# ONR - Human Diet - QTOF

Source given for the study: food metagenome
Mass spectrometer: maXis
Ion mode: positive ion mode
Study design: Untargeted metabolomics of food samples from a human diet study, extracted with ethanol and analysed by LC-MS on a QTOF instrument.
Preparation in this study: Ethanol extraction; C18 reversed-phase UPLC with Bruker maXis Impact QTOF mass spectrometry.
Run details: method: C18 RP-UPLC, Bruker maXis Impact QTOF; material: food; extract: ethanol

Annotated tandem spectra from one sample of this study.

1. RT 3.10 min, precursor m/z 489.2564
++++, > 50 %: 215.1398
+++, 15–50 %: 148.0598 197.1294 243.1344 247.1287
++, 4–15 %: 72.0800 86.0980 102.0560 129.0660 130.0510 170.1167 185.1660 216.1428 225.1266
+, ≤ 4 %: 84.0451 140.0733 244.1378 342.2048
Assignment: Likely formula C21H36N4O9 ([M+H]+, ion C21H37N4O9+). Likely class: Polypeptides.
Candidates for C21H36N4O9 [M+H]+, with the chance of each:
  CC(C)CC(NC(=O)C(N)CCC(=O)O)C(=O)NC(C(=O)NC(CCC(=O)O)C(=O)O)C(C)C (in silico) 0.06
  CCC(C)C(NC(=O)C(N)CCC(=O)O)C(=O)NC(C(=O)NC(CCC(=O)O)C(=O)O)C(C)C (in silico) 0.04
  other 0.90
Peak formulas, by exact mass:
  72.0800: C4H10N+
  102.0560: C4H8NO2+
  129.0660: C5H9N2O2+
  130.0510: C5H8NO3+
  185.1660: C10H21N2O+
  197.1294: C10H17N2O2+
  215.1398: C10H19N2O3+
  243.1344: C11H19N2O4+
  247.1287: C10H19N2O5+

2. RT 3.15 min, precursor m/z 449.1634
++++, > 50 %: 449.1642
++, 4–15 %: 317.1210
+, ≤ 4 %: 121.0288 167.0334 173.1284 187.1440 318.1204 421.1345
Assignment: Likely formula C17H30O12 ([M+Na]+, ion C17H30NaO12+).
Peak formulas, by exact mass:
  121.0288: C7H5O2+
  167.0334: C8H7O4+
  317.1210: C12H22NaO8+
  449.1642: precursor

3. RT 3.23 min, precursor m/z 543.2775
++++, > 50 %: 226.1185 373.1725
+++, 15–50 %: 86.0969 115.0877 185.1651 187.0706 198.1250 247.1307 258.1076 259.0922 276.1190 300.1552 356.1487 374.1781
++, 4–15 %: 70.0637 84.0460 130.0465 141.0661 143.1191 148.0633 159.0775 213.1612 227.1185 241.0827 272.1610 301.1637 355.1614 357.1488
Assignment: Likely formula C23H38N6O9 ([M+H]+, ion C23H39N6O9+).
Peak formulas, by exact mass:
  86.0969: C5H12N+
  115.0877: C5H11N2O+
  141.0661: C6H9N2O2+
  143.1191: C7H15N2O+
  148.0633: C8H8N2O+•
  159.0775: C6H11N2O3+
  185.1651: C10H21N2O+
  187.0706: C5H9N5O3+•
  198.1250: C9H16N3O2+
  213.1612: C11H21N2O2+
  226.1185: C10H16N3O3+
  227.1185: C14H15N2O+
  241.0827: C10H13N2O5+
  247.1307: C11H15N6O+
  258.1076: C8H14N6O4+•
  259.0922: C10H15N2O6+
  272.1610: C12H22N3O4+
  276.1190: C10H18N3O6+
  355.1614: C15H23N4O6+
  373.1725: C15H25N4O7+

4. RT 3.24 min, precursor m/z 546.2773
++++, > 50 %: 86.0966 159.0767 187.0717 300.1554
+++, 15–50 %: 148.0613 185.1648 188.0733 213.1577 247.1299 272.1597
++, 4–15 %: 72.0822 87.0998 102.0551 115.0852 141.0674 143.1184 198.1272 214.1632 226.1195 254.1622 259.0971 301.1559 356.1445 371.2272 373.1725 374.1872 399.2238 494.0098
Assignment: Likely formula C23H39N5O10 ([M+H]+, ion C23H40N5O10+).
Peak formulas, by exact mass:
  86.0966: C5H12N+
  102.0551: C4H8NO2+
  143.1184: C7H15N2O+
  159.0767: C6H11N2O3+
  185.1648: C10H21N2O+
  187.0717: C7H11N2O4+
  226.1195: C10H16N3O3+
  247.1299: C10H19N2O5+
  254.1622: C11H20N5O2+
  259.0971: C15H15O4+
  300.1554: C13H22N3O5+
  373.1725: C15H25N4O7+

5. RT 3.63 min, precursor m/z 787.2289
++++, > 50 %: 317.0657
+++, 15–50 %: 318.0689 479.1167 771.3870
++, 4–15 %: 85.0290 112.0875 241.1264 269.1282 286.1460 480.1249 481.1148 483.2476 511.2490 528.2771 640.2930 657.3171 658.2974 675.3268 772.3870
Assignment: Likely formula C34H42O21 ([M+H]+, ion C34H43O21+). Likely class: Flavonoids.
Candidates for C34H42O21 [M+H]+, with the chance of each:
  COc1cc(-c2oc3cc(OC4OC(COC5OC(C)C(O)C(O)C5O)C(O)C(O)C4O)cc(O)c3c(=O)c2OC2OC(CO)C(O)C(O)C2O)ccc1O 0.06
  COc1cc(-c2oc3cc(O)cc(O)c3c(=O)c2OC2OC(COC3OC(C)C(O)C(OC4OC(CO)C(O)C(O)C4O)C3O)C(O)C(O)C2O)ccc1O 0.06
  COc1cc(-c2oc3cc(OC4OC(CO)C(O)C(O)C4O)cc(O)c3c(=O)c2OC2OC(COC3OC(C)C(O)C(O)C3O)C(O)C(O)C2O)ccc1O 0.05
  other 0.83
Peak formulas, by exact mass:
  85.0290: C4H5O2+
  317.0657: C16H13O7+

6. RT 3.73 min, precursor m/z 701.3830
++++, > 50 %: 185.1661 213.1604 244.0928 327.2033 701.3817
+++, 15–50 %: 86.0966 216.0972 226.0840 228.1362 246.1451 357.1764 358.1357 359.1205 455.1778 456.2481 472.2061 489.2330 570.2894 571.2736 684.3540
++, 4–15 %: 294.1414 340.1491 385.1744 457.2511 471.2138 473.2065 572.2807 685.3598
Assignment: Likely formula C30H52N8O11 ([M+H]+, ion C30H53N8O11+). Likely class: Carboxylic acids and derivatives.
Peak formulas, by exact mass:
  86.0966: C5H12N+
  185.1661: C10H21N2O+
  213.1604: C11H21N2O2+
  216.0972: C6H12N6O3+•
  226.0840: C10H8N7+
  244.0928: C9H14N3O5+
  246.1451: C10H20N3O4+
  294.1414: C9H20N5O6+
  357.1764: C14H29O10+
  359.1205: C13H19N4O8+
  385.1744: C17H21N8O3+
  455.1778: C19H27N4O9+
  456.2481: C22H36N2O8+•
  570.2894: C24H40N7O9+
  571.2736: C24H39N6O10+
  572.2807: C24H40N6O10+•
  701.3817: precursor

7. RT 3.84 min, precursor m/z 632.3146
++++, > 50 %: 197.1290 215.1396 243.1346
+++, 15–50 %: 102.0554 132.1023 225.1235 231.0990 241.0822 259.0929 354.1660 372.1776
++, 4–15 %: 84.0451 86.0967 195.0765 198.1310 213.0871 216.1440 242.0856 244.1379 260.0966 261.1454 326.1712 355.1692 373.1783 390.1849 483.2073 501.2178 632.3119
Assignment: Likely formula C27H45N5O12 ([M+H]+, ion C27H46N5O12+). Likely class: Carboxylic acids and derivatives.
Peak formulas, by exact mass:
  84.0451: C4H6NO+
  86.0967: C5H12N+
  102.0554: C4H8NO2+
  132.1023: C6H14NO2+
  195.0765: C9H11N2O3+
  197.1290: C10H17N2O2+
  213.0871: C9H13N2O4+
  215.1396: C10H19N2O3+
  225.1235: C11H17N2O3+
  231.0990: C9H15N2O5+
  241.0822: C10H13N2O5+
  243.1346: C11H19N2O4+
  259.0929: C10H15N2O6+
  261.1454: C11H21N2O5+
  326.1712: C15H24N3O5+
  354.1660: C16H24N3O6+
  372.1776: C16H26N3O7+
  390.1849: C11H28N5O10+
  632.3119: precursor

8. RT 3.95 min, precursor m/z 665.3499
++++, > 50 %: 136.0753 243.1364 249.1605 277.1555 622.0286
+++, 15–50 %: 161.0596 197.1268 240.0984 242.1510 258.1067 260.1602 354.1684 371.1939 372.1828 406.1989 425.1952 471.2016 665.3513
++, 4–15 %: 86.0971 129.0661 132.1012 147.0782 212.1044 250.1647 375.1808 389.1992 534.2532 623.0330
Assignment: Likely formula C31H48N6O10 ([M+H]+, ion C31H49N6O10+). Likely class: Carboxylic acids and derivatives.
Candidates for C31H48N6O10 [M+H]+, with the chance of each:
  CC(C)CC(NC(=O)C(CCC(N)=O)NC(=O)C(CCC(=O)O)NC(=O)C(CC(C)C)NC(=O)C(N)Cc1ccc(O)cc1)C(=O)O (in silico) 0.07
  CCC(C)C(NC(=O)C(CCC(N)=O)NC(=O)C(CCC(=O)O)NC(=O)C(CC(C)C)NC(=O)C(N)Cc1ccc(O)cc1)C(=O)O (in silico) 0.04
  CCC(C)C(NC(=O)C(N)Cc1ccc(O)cc1)C(=O)NC(CCC(=O)O)C(=O)NC(CCC(N)=O)C(=O)NC(CC(C)C)C(=O)O (in silico) 0.03
  other 0.86
Peak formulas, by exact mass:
  86.0971: C5H12N+
  129.0661: C5H9N2O2+
  136.0753: C8H10NO+
  161.0596: C10H9O2+
  197.1268: C8H15N5O+•
  212.1044: C9H14N3O3+
  240.0984: C10H14N3O4+
  242.1510: C11H20N3O3+
  243.1364: C12H15N6+
  249.1605: C14H21N2O2+
  260.1602: C11H22N3O4+
  277.1555: C15H21N2O3+
  371.1939: C16H27N4O6+
  372.1828: C21H26NO5+
  375.1808: C21H27O6+
  389.1992: C11H29N6O9+
  406.1989: C20H28N3O6+
  425.1952: C23H27N3O5+•
  471.2016: C26H31O8+
  665.3513: precursor
